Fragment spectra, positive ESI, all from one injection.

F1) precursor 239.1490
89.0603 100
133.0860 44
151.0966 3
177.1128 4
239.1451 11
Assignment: Ion formula C10H23O6+; adduct and structure open. Likely class: Organooxygen compounds. May be an in-source fragment. Eluted at 58 s.
Assigned peaks: 133.0860 C6H13O3+ (loss of C4H10O3); 89.0603 C4H9O2+ (loss of C6H14O4)

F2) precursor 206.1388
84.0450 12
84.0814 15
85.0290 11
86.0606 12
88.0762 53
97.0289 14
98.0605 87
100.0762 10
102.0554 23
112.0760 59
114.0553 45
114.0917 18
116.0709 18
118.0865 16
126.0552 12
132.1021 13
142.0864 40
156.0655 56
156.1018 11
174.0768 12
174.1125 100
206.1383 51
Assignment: Ion formula C9H20NO4+; adduct and structure open. Eluted at 59 s.
Assigned peaks: 206.1383 precursor; 174.1125 C8H16NO3+ (loss of CH4O); 156.1018 C8H14NO2+ (loss of CH6O2); 142.0864 C7H12NO2+ (loss of C2H8O2); 132.1021 C6H14NO2+ (loss of C3H6O2); 126.0552 C6H8NO2+ (loss of C3H12O2); 118.0865 C5H12NO2+ (loss of C4H8O2); 116.0709 C5H10NO2+ (loss of C4H10O2); 114.0917 C6H12NO+ (loss of C3H8O3); 112.0760 C6H10NO+ (loss of C3H10O3); 102.0554 C4H8NO2+ (loss of C5H12O2); 100.0762 C5H10NO+ (loss of C4H10O3); 98.0605 C5H8NO+ (loss of C4H12O3); 97.0289 C5H5O2+ (loss of C4H15NO2); 88.0762 C4H10NO+ (loss of C5H10O3); 86.0606 C4H8NO+ (loss of C5H12O3); 85.0290 C4H5O2+ (loss of C5H15NO2); 84.0814 C5H10N+ (loss of C4H10O4); 84.0450 C4H6NO+ (loss of C5H14O3)

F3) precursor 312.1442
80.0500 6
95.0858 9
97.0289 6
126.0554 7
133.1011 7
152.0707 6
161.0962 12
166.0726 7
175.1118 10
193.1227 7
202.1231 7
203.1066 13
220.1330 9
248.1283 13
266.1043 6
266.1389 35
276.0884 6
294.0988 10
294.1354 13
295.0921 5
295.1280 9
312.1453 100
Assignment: Formula C15H21NO6, ion [M+H]+. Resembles 3-Pyrrolidineacetic acid, 2-carboxy-4-[(1Z,3E,5R)-5-carboxy-1-methyl-1,3-hexadien-1-yl]-, (2S,3S,4S)- (CC(=CC=CC(C)C(=O)O)C1CNC(C(=O)O)C1CC(=O)O) but not peak for peak; possibly an isomer. Belongs to Carboxylic acids and derivatives. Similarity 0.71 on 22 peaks. Eluted at 59 s.
Assigned peaks: 312.1453 precursor; 266.1389 C14H20NO4+ (loss of CH2O2); 248.1283 C14H18NO3+ (loss of CH2O2 + H2O); 220.1330 C13H18NO2+ (loss of C2H4O4); 203.1066 C13H15O2+ (loss of C2H7NO4); 202.1231 C13H16NO+ (loss of C2H6O5); 193.1227 C12H17O2+ (loss of C3H5NO4); 175.1118 C12H15O+ (loss of C3H7NO5); 161.0962 C11H13O+ (loss of C4H9NO5); 152.0707 C8H10NO2+ (loss of C7H12O4); 133.1011 C10H13+ (loss of C5H9NO6); 126.0554 C6H8NO2+ (loss of C9H14O4); 95.0858 C7H11+; 80.0500 C5H6N+

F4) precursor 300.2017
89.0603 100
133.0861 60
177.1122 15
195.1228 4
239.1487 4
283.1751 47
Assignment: C12H26O7, seen as [M+NH4]+; assigned to Hexaethylene glycol, OCCOCCOCCOCCOCCOCCO. Likely class: Organooxygen compounds. Eluted at 60 s.
Chance of each structure for C12H26O7 [M+NH4]+: Hexaethylene glycol, OCCOCCOCCOCCOCCOCCO (95%); none of these (5%)
Assigned peaks: 283.1751 C12H27O7+ (loss of NH3); 239.1487 C10H23O6+ (loss of C2H7NO); 195.1228 C8H19O5+ (loss of C4H11NO2); 133.0861 C6H13O3+ (loss of C6H17NO4); 89.0603 C4H9O2+

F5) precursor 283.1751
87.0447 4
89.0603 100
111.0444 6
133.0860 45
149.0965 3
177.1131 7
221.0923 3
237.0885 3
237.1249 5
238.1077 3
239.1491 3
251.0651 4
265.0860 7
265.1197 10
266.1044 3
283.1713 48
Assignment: C12H26O7, [M+H]+: Hexaethylene glycol or an isomer (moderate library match). OCCOCCOCCOCCOCCOCCO. Class: Organic oxygen compounds / Organooxygen compounds. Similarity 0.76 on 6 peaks. Possibly an in-source product of F4. Eluted at 60 s.
Assigned peaks: 239.1491 C10H23O6+ (loss of C2H4O); 177.1131 C8H17O4+ (loss of C4H10O3); 133.0860 C6H13O3+ (loss of C6H14O4); 89.0603 C4H9O2+ (loss of C8H18O5); 87.0447 C4H7O2+ (loss of C8H20O5)

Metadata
Source given for the study: environmental samples
Instrument: Q Exactive
Preparation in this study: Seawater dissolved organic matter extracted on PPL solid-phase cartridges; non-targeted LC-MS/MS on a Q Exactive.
Extract: PPL solid-phase extraction
Material: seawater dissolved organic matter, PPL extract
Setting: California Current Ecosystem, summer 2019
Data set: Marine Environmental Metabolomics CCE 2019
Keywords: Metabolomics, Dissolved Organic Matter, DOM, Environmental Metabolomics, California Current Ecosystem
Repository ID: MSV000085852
